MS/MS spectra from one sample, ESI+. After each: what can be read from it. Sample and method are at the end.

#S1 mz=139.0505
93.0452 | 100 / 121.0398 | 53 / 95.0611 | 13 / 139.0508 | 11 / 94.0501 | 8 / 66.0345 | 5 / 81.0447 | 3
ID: Urocanic acid, C6H6N2O2, [M+H]+, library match (level 2). SMILES O=C(O)C=Cc1cnc[nH]1. Compound class: Organoheterocyclic compounds / Azoles. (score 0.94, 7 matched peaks). It comes off at 0.3 min.
Peaks:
m/z 66.0345 C4H4N+ (C2H3NO2 lost)
m/z 93.0452 C5H5N2+ (CH2O2 lost)
m/z 95.0611 C5H7N2+ (CO2 lost)
m/z 121.0398 C6H5N2O+ (H2O lost)
m/z 139.0508 precursor

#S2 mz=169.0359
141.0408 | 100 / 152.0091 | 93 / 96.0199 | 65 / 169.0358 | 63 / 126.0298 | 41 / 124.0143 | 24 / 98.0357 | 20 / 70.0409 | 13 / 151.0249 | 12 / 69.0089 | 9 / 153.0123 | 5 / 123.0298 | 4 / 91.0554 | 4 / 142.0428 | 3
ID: Uric acid, C5H4N4O3, [M+H]+, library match (level 2). SMILES O=c1[nH]c(=O)c2[nH]c(=O)[nH]c2[nH]1. Compound class: Organoheterocyclic compounds > Imidazopyrimidines. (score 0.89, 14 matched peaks). It comes off at 0.3 min.
Peaks:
m/z 69.0089 C2HN2O+
m/z 96.0199 C3H2N3O+ (C2H3NO2 lost)
m/z 98.0357 C3H4N3O+ (C2HNO2 lost)
m/z 123.0298 C4H3N4O+ (CH2O2 lost)
m/z 124.0143 C4H2N3O2+ (CH3NO lost)
m/z 126.0298 C4H4N3O2+ (HNCO lost)
m/z 141.0408 C4H5N4O2+ (CO lost)
m/z 151.0249 C5H3N4O2+ (H2O lost)
m/z 169.0358 precursor

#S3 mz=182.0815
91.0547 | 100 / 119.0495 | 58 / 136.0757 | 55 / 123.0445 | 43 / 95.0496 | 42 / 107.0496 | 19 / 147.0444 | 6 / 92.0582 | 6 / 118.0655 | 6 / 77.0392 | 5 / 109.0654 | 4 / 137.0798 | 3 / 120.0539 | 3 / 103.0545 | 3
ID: Tyrosine, C9H11NO3, [M+H]+, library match (level 2). SMILES NC(Cc1ccc(O)cc1)C(=O)O. It comes off at 0.4 min.
Peaks:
m/z 77.0392 C6H5+ phenyl
m/z 91.0547 C7H7+ benzyl/tropylium
m/z 95.0496 C6H7O+ (*c1ccc(O)cc1)
m/z 103.0545 C8H7+ (CH5NO3 lost)
m/z 107.0496 C7H7O+ hydroxybenzyl
m/z 109.0654 C7H9O+ (*Cc1ccc(O)cc1)
m/z 118.0655 C8H8N+ (CH2O2 + H2O lost)
m/z 119.0495 C8H7O+ (CH5NO2 lost)
m/z 123.0445 C7H7O2+ (C2H5NO lost)
m/z 136.0757 C8H10NO+ tyrosine immonium
m/z 147.0444 C9H7O2+ (H2O + NH3 lost)

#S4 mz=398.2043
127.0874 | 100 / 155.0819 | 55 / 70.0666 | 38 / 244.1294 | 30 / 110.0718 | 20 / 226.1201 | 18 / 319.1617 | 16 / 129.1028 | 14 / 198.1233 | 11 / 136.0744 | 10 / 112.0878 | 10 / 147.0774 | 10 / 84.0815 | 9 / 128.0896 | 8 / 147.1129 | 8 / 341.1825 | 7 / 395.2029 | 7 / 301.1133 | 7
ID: Likely formula C17H27N5O6 ([M+H]+, ion C17H28N5O6+). Likely class: Polypeptides. Confidence 0.92. It comes off at 0.5 min.
Ranked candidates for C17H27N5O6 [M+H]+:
NCC(=O)N1CCCC1C(=O)N1CCCC1C(=O)NC(CCC(N)=O)C(=O)O (in silico), p=17%
CC(NC(=O)C1CCCN1C(=O)CN)C(=O)NCC(=O)N1CCCC1C(=O)O, p=8%
none of these, p=75%
Peaks:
m/z 84.0815 C5H10N+
m/z 110.0718 C5H8N3+
m/z 112.0878 C5H10N3+
m/z 127.0874 C6H11N2O+
m/z 129.1028 C6H13N2O+
m/z 136.0744 C6H8N4+•
m/z 147.0774 C5H11N2O3+
m/z 147.1129 C6H15N2O2+
m/z 155.0819 C7H11N2O2+
m/z 226.1201 C10H16N3O3+
m/z 244.1294 C10H18N3O4+
m/z 319.1617 C12H23N4O6+ (C5H5N lost)
m/z 341.1825 C15H25N4O5+ (C2H3NO lost)

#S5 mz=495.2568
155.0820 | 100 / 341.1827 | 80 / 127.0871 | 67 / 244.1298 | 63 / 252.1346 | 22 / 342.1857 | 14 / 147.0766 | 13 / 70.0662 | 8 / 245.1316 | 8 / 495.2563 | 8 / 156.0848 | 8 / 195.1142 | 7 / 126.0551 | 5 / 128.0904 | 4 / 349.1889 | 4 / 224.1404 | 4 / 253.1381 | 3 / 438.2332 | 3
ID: Likely formula C22H34N6O7 ([M+H]+, ion C22H35N6O7+). Likely class: Polypeptides. Confidence 1.00. It comes off at 0.6 min.
Ranked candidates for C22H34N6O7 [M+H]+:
NCC(=O)N1CCCC1C(=O)N1CCCC1C(=O)N1CCCC1C(=O)NC(CCC(N)=O)C(=O)O (in silico), p=23%
none of these, p=77%
Peaks:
m/z 70.0662 C4H8N+
m/z 126.0551 C6H8NO2+
m/z 127.0871 C6H11N2O+
m/z 147.0766 C5H11N2O3+
m/z 155.0820 C7H11N2O2+
m/z 195.1142 C10H15N2O2+
m/z 224.1404 C11H18N3O2+
m/z 244.1298 C10H18N3O4+
m/z 252.1346 C12H18N3O3+
m/z 341.1827 C15H25N4O5+
m/z 349.1889 C17H25N4O4+
m/z 495.2563 precursor

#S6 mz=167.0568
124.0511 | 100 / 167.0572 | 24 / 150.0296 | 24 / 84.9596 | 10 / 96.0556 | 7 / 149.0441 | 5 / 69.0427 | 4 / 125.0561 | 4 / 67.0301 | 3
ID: Likely formula C6H6N4O2 ([M+H]+, ion C6H7N4O2+). Confidence 0.99. It comes off at 0.7 min.
Ranked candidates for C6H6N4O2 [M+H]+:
7-methylxanthine, Cn1cnc2nc(O)nc(O)c21, p=12%
Cn1c(O)nc(O)c2ncnc1-2 (in silico), p=5%
none of these, p=83%
Peaks:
m/z 96.0556 C4H6N3+ (C2HNO2 lost)
m/z 124.0511 C5H6N3O+ (HNCO lost)
m/z 150.0296 C6H4N3O2+ (NH3 lost)
m/z 167.0572 precursor

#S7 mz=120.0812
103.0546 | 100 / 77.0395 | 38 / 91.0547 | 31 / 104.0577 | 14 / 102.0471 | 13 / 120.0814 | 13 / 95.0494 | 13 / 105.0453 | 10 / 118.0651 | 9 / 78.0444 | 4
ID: The ion is C8H10N+. Confidence 1.00. It comes off at 0.7 min.
Peaks:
m/z 77.0395 C6H5+ (C2H5N lost)
m/z 91.0547 C7H7+ (CH3N lost)
m/z 102.0471 C8H6+•
m/z 103.0546 C8H7+ (NH3 lost)
m/z 120.0814 precursor

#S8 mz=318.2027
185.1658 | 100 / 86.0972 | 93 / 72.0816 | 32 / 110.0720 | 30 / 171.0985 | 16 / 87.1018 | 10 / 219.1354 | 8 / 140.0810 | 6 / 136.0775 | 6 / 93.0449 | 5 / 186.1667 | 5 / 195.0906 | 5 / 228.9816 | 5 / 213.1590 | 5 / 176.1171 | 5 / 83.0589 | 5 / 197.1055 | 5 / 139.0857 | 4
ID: Likely formula C14H27N3O5 ([M+H]+, ion C14H28N3O5+). Confidence 0.97. It comes off at 0.9 min.
Peaks:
m/z 72.0816 C4H10N+
m/z 86.0972 C5H12N+
m/z 93.0449 C5H5N2+
m/z 110.0720 C5H8N3+
m/z 185.1658 C10H21N2O+
m/z 219.1354 C9H19N2O4+ (C5H9NO lost)

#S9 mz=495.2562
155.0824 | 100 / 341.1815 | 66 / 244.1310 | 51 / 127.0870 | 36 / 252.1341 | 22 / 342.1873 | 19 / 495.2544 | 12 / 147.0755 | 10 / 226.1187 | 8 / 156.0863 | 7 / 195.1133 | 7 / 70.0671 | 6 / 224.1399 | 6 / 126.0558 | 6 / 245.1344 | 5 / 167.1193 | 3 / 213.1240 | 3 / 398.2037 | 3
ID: Likely formula C22H34N6O7 ([M+H]+, ion C22H35N6O7+). Likely class: Polypeptides. Confidence 0.99. It comes off at 0.9 min.
Ranked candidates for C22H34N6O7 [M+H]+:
NCC(=O)N1CCCC1C(=O)N1CCCC1C(=O)N1CCCC1C(=O)NC(CCC(N)=O)C(=O)O (in silico), p=23%
none of these, p=77%
Peaks:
m/z 126.0558 C6H8NO2+
m/z 127.0870 C6H11N2O+
m/z 155.0824 C7H11N2O2+
m/z 195.1133 C10H15N2O2+
m/z 224.1399 C11H18N3O2+
m/z 226.1187 C10H16N3O3+
m/z 495.2544 precursor

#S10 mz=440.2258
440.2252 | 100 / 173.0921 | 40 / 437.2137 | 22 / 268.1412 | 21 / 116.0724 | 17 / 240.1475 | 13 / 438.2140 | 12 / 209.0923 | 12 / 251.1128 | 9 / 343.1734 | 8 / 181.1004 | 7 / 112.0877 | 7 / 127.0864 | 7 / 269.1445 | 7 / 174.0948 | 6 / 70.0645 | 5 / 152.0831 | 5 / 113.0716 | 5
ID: Likely formula C18H29N7O6 ([M+H]+, ion C18H30N7O6+). Likely class: Polypeptides. Confidence 0.94. It comes off at 0.9 min.
Ranked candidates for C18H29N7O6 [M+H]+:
N=C(N)NCCCC(NC(=O)C1CCC(=O)N1)C(=O)NCC(=O)N1CCCC1C(=O)O (in silico), p=21%
none of these, p=79%
Peaks:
m/z 70.0645 C4H8N+
m/z 112.0877 C5H10N3+
m/z 113.0716 C5H9N2O+
m/z 127.0864 C6H11N2O+
m/z 152.0831 C7H10N3O+
m/z 173.0921 C7H13N2O3+
m/z 209.0923 C10H13N2O3+
m/z 240.1475 C12H20N2O3+•
m/z 268.1412 C11H18N5O3+
m/z 343.1734 C13H23N6O5+ (C5H7NO lost)
m/z 440.2252 precursor

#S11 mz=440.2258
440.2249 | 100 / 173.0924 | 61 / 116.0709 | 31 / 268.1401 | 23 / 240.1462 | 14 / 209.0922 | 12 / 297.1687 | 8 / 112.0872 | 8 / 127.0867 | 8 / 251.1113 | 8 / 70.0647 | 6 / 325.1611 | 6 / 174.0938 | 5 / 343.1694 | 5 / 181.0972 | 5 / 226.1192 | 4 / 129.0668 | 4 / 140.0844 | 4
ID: Likely formula C18H29N7O6 ([M+H]+, ion C18H30N7O6+). Likely class: Polypeptides. Confidence 0.98. It comes off at 1.0 min.
Ranked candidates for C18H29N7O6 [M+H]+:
N=C(N)NCCCC(NC(=O)C1CCC(=O)N1)C(=O)NCC(=O)N1CCCC1C(=O)O (in silico), p=21%
none of these, p=79%
Peaks:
m/z 70.0647 C4H8N+
m/z 112.0872 C5H10N3+
m/z 116.0709 C5H10NO2+
m/z 127.0867 C6H11N2O+
m/z 129.0668 C5H9N2O2+
m/z 173.0924 C7H13N2O3+
m/z 181.0972 C9H13N2O2+
m/z 209.0922 C10H13N2O3+
m/z 226.1192 C10H16N3O3+
m/z 240.1462 C10H18N5O2+
m/z 251.1113 C6H15N6O5+
m/z 297.1687 C12H21N6O3+
m/z 440.2249 precursor

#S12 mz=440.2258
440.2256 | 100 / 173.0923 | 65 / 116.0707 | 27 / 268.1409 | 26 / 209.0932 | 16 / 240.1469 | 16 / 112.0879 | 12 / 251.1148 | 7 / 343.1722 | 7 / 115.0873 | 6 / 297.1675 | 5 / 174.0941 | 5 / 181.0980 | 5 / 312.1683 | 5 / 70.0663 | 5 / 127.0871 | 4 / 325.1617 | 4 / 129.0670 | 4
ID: Likely formula C18H29N7O6 ([M+H]+, ion C18H30N7O6+). Likely class: Polypeptides. Confidence 0.98. It comes off at 1.0 min.
Ranked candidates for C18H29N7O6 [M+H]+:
N=C(N)NCCCC(NC(=O)C1CCC(=O)N1)C(=O)NCC(=O)N1CCCC1C(=O)O (in silico), p=21%
none of these, p=79%
Peaks:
m/z 70.0663 C4H8N+
m/z 112.0879 C5H10N3+
m/z 115.0873 C5H11N2O+
m/z 116.0707 C5H10NO2+
m/z 127.0871 C6H11N2O+
m/z 129.0670 C5H9N2O2+
m/z 173.0923 C7H13N2O3+
m/z 181.0980 C9H13N2O2+
m/z 209.0932 C10H13N2O3+
m/z 240.1469 C10H18N5O2+
m/z 251.1148 C11H15N4O3+
m/z 268.1409 C11H18N5O3+
m/z 297.1675 C12H21N6O3+
m/z 312.1683 C13H22N5O4+
m/z 440.2256 precursor

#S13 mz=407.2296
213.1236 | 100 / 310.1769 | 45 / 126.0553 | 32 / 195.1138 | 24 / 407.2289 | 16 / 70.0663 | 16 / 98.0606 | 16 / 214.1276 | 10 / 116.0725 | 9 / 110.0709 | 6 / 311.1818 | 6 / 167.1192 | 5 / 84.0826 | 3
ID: Likely formula C20H30N4O5 ([M+H]+, ion C20H31N4O5+). Confidence 0.99. It comes off at 1.4 min.
Ranked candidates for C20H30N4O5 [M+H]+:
O=C(O)C1CCCN1C(=O)C1CCCN1C(=O)C1CCCN1C(=O)C1CCCN1 (in silico), p=22%
O=C(OC(=O)C1CCCN1C(=O)C1CCCN1)C1CCCN1C(=O)C1CCCN1, p=4%
none of these, p=74%
Peaks:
m/z 70.0663 C4H8N+
m/z 98.0606 C5H8NO+
m/z 110.0709 C5H8N3+
m/z 126.0553 C6H8NO2+
m/z 167.1192 C9H15N2O+
m/z 195.1138 C10H15N2O2+
m/z 213.1236 C10H17N2O3+
m/z 310.1769 C15H24N3O4+ (C5H7NO lost)
m/z 407.2289 precursor

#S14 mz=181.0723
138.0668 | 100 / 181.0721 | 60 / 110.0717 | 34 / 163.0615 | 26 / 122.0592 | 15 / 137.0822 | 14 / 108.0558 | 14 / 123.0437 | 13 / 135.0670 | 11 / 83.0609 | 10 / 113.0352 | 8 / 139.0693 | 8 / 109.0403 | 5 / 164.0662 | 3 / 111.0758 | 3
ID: [M+H]+, C7H8N4O2, c1nc2c(c(=O)[nH]c(=O)n2C)n1C, Theobromine [level 2]. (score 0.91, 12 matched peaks). It comes off at 1.4 min.
Peaks:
m/z 83.0609 C4H7N2+ (C3H2N2O2 lost)
m/z 108.0558 C5H6N3+ (C2H3NO2 lost)
m/z 110.0717 C5H8N3+ (C2HNO2 lost)
m/z 113.0352 C4H5N2O2+ (C3H4N2 lost)
m/z 122.0592 C5H6N4+•
m/z 135.0670 C6H7N4+ (CH2O2 lost)
m/z 137.0822 C6H9N4+ (CO2 lost)
m/z 138.0668 C6H8N3O+ (HNCO lost)
m/z 163.0615 C7H7N4O+ (H2O lost)
m/z 181.0721 precursor

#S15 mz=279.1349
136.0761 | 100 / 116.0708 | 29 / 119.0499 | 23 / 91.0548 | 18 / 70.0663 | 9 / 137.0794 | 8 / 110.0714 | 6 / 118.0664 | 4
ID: Neutral formula C14H18N2O4 ([M+H]+); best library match tyrosyl-proline, SMILES NC(Cc1ccc(O)cc1)C(=O)N1CCCC1C(=O)O. Compound class: Organic acids and derivatives > Carboxylic acids and derivatives. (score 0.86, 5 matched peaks). It comes off at 1.6 min.
Peaks:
m/z 70.0663 C4H8N+ pyrrolinium (proline/pyrrolidine immonium)
m/z 91.0548 C7H7+ benzyl/tropylium
m/z 116.0708 C5H10NO2+ (*N1CCCC1C(=O)O)
m/z 118.0664 C8H8N+
m/z 119.0499 C8H7O+
m/z 136.0761 C8H10NO+ tyrosine immonium

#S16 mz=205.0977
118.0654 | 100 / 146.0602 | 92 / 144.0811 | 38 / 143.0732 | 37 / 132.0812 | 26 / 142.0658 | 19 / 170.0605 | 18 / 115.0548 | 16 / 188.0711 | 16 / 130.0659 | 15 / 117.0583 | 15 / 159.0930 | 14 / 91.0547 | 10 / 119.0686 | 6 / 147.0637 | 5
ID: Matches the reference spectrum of Tryptophan. Formula C11H12N2O2, ion [M+H]+, structure NC(Cc1c[nH]c2ccccc12)C(=O)O. Class: Organoheterocyclic compounds / Indoles and derivatives. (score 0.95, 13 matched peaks). It comes off at 1.6 min.
Peaks:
m/z 91.0547 C7H7+
m/z 115.0548 C9H7+ (C2H6N2O2 lost)
m/z 117.0583 C8H7N+•
m/z 118.0654 C8H8N+ (*c1c[nH]c2ccccc12)
m/z 130.0659 C9H8N+ indolylmethyl (quinolinium)
m/z 132.0812 C9H10N+ (*Cc1c[nH]c2ccccc12)
m/z 142.0658 C10H8N+ (CH5NO2 lost)
m/z 143.0732 C10H9N+•
m/z 144.0811 C10H10N+ (CH3NO2 lost)
m/z 146.0602 C9H8NO+ (C2H5NO lost)
m/z 159.0930 C10H11N2+ tryptophan immonium
m/z 170.0605 C11H8NO+ (H2O + NH3 lost)
m/z 188.0711 C11H10NO2+ (NH3 lost)

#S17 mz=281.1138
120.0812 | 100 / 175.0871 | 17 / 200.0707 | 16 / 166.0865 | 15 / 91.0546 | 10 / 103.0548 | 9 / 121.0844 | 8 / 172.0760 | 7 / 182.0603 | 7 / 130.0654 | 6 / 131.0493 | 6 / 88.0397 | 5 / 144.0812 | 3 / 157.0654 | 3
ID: Level 2: Asp-Phe | C13H16N2O5 | [M+H]+ | NC(CC(=O)O)C(=O)NC(Cc1ccccc1)C(=O)O. It comes off at 1.7 min.
Peaks:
m/z 88.0397 C3H6NO2+
m/z 91.0546 C7H7+ benzyl/tropylium
m/z 103.0548 C8H7+
m/z 120.0812 C8H10N+ phenylalanine immonium
m/z 130.0654 C9H8N+
m/z 131.0493 C9H7O+
m/z 144.0812 C10H10N+
m/z 157.0654 C11H9O+
m/z 166.0865 C9H12NO2+ (*NC(Cc1ccccc1)C(=O)O)
m/z 172.0760 C11H10NO+
m/z 175.0871 C10H11N2O+
m/z 182.0603 C12H8NO+ (CH9NO4 lost)
m/z 200.0707 C12H10NO2+ (CH7NO3 lost)

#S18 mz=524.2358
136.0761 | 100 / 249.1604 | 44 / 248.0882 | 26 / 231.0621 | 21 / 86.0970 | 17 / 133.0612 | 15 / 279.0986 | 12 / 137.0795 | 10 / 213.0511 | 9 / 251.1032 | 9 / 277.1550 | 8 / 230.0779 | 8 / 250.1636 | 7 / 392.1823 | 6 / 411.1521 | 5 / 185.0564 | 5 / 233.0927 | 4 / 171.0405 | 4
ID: Likely formula C23H33N5O9 ([M+H]+, ion C23H34N5O9+). Likely class: Polypeptides. Confidence 1.00. It comes off at 1.9 min.
Peaks:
m/z 86.0970 C5H12N+
m/z 133.0612 C4H9N2O3+
m/z 136.0761 C8H10NO+
m/z 185.0564 C7H9N2O4+
m/z 213.0511 C8H9N2O5+
m/z 230.0779 C8H12N3O5+
m/z 231.0621 C8H11N2O6+
m/z 248.0882 C8H14N3O6+
m/z 249.1604 C14H21N2O2+
m/z 251.1032 C12H15N2O4+
m/z 277.1550 C15H21N2O3+
m/z 279.0986 C13H15N2O5+
m/z 392.1823 C19H26N3O6+
m/z 411.1521 C17H23N4O8+

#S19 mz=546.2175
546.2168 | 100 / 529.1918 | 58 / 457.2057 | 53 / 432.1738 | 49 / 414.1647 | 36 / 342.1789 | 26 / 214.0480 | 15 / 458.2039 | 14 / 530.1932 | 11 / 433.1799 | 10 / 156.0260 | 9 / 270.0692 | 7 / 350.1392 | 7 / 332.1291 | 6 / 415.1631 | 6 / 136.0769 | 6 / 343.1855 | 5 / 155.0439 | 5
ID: Likely formula C23H33N5O9 ([M+Na]+, ion C23H33N5NaO9+). Likely class: Polypeptides. Confidence 0.98. It comes off at 1.9 min.
Ranked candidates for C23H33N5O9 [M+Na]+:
CC(C)CC(N)C(=O)NC(Cc1ccc(O)cc1)C(=O)NC(CC(=O)O)C(=O)NC(CC(N)=O)C(=O)O (in silico), p=9%
CCC(C)C(N)C(=O)NC(Cc1ccc(O)cc1)C(=O)NC(CC(=O)O)C(=O)NC(CC(N)=O)C(=O)O (in silico), p=7%
none of these, p=84%
Peaks:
m/z 136.0769 C8H10NO+
m/z 155.0439 C4H8N2NaO3+
m/z 214.0480 C10H9NNaO3+
m/z 270.0692 C5H12N5O8+
m/z 332.1291 C21H18NO3+
m/z 343.1855 C14H28N2NaO6+
m/z 414.1647 C19H25N3NaO6+
m/z 415.1631 C20H23N4O6+
m/z 432.1738 C16H26N5O9+
m/z 457.2057 C21H30N4NaO6+ (C2H3NO3 lost)
m/z 529.1918 C23H30N4NaO9+ (NH3 lost)
m/z 546.2168 precursor

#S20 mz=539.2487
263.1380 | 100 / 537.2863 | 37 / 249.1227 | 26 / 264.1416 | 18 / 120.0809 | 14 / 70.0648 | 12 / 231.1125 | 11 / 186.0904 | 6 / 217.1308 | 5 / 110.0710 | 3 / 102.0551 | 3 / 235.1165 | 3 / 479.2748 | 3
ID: Likely formula C28H34N4O7 ([M+H]+, ion C28H35N4O7+). Confidence 0.97. It comes off at 4.0 min.
Ranked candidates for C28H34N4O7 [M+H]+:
NC(CCC(=O)O)C(=O)NC(Cc1ccccc1)C(=O)N1CCCC1C(=O)NC(Cc1ccccc1)C(=O)O (in silico), p=19%
NC(CCC(=O)NC(Cc1ccccc1)C(=O)N1CCCC1C(=O)NC(Cc1ccccc1)C(=O)O)C(=O)O (in silico), p=3%
none of these, p=78%
Peaks:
m/z 70.0648 C4H8N+
m/z 120.0809 C8H10N+
m/z 217.1308 C8H17N4O3+

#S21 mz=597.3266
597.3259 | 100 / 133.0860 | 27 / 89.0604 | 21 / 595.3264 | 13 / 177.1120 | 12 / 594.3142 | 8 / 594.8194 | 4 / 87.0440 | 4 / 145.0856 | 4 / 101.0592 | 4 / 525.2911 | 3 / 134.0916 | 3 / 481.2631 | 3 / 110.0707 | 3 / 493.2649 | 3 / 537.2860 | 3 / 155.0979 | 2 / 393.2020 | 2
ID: The ion is C30H46N4NaO7+. This ion alone may not settle the call. Confidence 0.94. It comes off at 4.2 min.
Peaks:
m/z 87.0440 C4H7O2+
m/z 101.0592 C5H9O2+
m/z 145.0856 C7H13O3+
m/z 493.2649 C22H38N4NaO7+
m/z 597.3259 precursor

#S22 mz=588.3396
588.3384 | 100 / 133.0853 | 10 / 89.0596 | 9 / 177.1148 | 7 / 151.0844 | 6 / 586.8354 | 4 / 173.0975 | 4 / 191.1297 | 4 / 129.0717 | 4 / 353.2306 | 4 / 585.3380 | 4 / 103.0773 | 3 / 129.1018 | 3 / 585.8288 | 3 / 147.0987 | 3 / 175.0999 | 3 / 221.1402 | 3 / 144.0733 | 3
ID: No annotation. It comes off at 4.9 min.

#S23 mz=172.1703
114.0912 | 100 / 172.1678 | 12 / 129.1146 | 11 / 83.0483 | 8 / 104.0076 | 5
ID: Likely formula C10H21NO ([M+H]+, ion C10H22NO+). Confidence 0.96. It comes off at 5.1 min.
Ranked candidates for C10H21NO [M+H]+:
WS-23, CNC(=O)C(C)(C(C)C)C(C)C, p=34%
none of these, p=66%
Peaks:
m/z 114.0912 C6H12NO+ (C4H10 lost)

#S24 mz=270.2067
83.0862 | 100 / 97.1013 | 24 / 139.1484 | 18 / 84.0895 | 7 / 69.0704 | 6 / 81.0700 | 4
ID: The ion is C15H28NO3+. Likely class: Carboxylic acids and derivatives. Confidence 1.00. It comes off at 5.8 min.
Peaks:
m/z 69.0704 C5H9+
m/z 83.0862 C6H11+
m/z 97.1013 C7H13+
m/z 139.1484 C10H19+

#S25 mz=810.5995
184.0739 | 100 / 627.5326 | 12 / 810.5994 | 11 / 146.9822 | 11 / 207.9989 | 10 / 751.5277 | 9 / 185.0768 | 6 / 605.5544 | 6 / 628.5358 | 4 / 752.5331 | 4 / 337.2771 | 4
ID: The ion is C44H86NNaO8P+. Likely class: Glycerophospholipids. Confidence 0.95. It comes off at 7.8 min.
Peaks:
m/z 146.9822 C2H5NaO4P+
m/z 207.9989 C3H8NNaO6P+
m/z 627.5326 C39H72NaO4+
m/z 751.5277 C41H77NaO8P+ (C3H9N lost)
m/z 810.5994 precursor

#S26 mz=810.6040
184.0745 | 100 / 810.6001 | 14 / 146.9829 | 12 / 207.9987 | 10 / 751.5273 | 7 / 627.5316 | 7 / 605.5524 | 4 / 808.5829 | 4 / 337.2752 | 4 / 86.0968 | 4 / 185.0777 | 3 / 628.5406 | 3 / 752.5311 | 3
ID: The ion is C44H86NNaO8P+. Likely class: Glycerophospholipids. Confidence 0.95. It comes off at 8.4 min.
Peaks:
m/z 146.9829 C2H5NaO4P+
m/z 207.9987 C3H8NNaO6P+
m/z 337.2752 C21H37O3+
m/z 605.5524 C39H73O4+
m/z 751.5273 C41H77NaO8P+ (C3H9N lost)
m/z 810.6001 precursor

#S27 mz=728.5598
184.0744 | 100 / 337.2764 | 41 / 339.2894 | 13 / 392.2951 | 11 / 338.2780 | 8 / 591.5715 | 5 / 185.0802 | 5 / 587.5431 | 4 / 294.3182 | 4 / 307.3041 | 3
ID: The ion is C41H79NO7P+. Confidence 1.00. It comes off at 8.6 min.
Peaks:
m/z 184.0744 C5H15NO4P+
m/z 337.2764 C24H35N+•
m/z 339.2894 C21H39O3+
m/z 392.2951 C27H38NO+
m/z 587.5431 C39H71O3+
m/z 591.5715 C39H75O3+

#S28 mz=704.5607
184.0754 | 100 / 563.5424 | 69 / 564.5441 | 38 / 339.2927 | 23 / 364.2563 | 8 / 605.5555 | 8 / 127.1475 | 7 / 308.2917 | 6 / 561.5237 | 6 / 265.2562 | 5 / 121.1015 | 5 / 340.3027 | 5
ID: The ion is C39H79NO7P+. Likely class: Glycerophospholipids. Confidence 0.99. It comes off at 9.0 min.
Peaks:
m/z 121.1015 C9H13+
m/z 184.0754 C12H10NO+
m/z 339.2927 C24H37N+•
m/z 563.5424 C37H71O3+

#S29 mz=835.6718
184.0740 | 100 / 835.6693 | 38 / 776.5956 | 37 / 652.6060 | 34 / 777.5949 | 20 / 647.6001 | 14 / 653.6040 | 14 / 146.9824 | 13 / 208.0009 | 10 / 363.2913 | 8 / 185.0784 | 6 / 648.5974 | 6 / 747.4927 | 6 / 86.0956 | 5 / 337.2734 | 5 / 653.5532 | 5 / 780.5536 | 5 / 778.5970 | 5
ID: The ion is C47H93N2NaO6P+. Likely class: Sphingolipids. Confidence 0.93. It comes off at 9.3 min.
Peaks:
m/z 146.9824 C2H5NaO4P+
m/z 337.2734 C19H38NaO3+
m/z 652.6060 C44H78NO2+
m/z 776.5956 C44H84NNaO6P+ (C3H9N lost)
m/z 835.6693 precursor

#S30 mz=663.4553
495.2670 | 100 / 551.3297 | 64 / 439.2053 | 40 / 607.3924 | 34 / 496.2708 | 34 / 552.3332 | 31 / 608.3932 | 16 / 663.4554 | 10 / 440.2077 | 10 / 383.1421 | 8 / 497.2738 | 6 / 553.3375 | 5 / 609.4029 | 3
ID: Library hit: Tris(2,4-di-tert-butylphenyl)phosphate; C42H63O4P; [M+H]+; CC(C)(C)c1ccc(OP(=O)(Oc2ccc(C(C)(C)C)cc2C(C)(C)C)Oc2ccc(C(C)(C)C)cc2C(C)(C)C)c(C(C)(C)C)c1. It comes off at 11.0 min.
Peaks:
m/z 383.1421 C22H24O4P+
m/z 439.2053 C26H32O4P+
m/z 495.2670 C30H40O4P+
m/z 551.3297 C34H48O4P+
m/z 607.3924 C38H56O4P+ (C4H8 lost)
m/z 663.4554 precursor

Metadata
Organism or sample type: Homo sapiens
Mass spectrometer: maXis
Sample: material: saliva; extract: methanol; time: time point 6
Study: SEED - Saliva Metabolomics
Tags: SEED, Saliva
